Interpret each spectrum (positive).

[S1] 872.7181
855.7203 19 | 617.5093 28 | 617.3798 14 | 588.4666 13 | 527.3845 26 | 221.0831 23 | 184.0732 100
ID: Main product ions: 527.3845 C30H56O5P+, 184.0732 C5H15NO4P+. Lipid: PC 42:1 (C50H98NO8P, [M+H]+). Sum composition; the individual chains are not resolved. Elutes at 449 s.

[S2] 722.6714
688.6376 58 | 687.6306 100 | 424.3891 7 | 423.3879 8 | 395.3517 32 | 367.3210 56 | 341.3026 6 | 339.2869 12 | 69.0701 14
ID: Head-group and chain ions give diacylglycerol: DG 20:1_22:1, C45H84O5, [M+NH4]+. Elutes at 450 s.

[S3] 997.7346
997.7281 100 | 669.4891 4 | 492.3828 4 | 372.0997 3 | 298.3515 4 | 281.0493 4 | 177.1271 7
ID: No confident match or formula. Elutes at 453 s.

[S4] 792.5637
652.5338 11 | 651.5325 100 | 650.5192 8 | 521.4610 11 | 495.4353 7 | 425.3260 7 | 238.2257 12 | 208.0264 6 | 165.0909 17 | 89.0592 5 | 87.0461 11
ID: phosphatidylethanolamine; PE 40:6; C45H78NO8P; [M+H]+. Elutes at 456 s.

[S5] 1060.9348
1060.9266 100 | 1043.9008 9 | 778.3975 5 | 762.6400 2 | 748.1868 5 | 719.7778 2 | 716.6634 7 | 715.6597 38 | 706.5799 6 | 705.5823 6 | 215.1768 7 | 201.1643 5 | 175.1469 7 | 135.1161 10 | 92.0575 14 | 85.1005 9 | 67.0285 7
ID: Assigned ions: 1043.9008 C69H119O6+, 715.6597 C47H87O4+, 135.1161 C10H15+, 85.1005 C6H13+. Best ion formula, uncertain: C69H122NO6+. Elutes at 492 s.

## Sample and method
Mass spectrometer: 6560 Q-TOF LC/MS
Study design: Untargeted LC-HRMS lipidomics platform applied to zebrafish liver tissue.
Run type: pooled QC
Title: Lipidomics of zebrafish liver tissues
Keywords: lipidomics
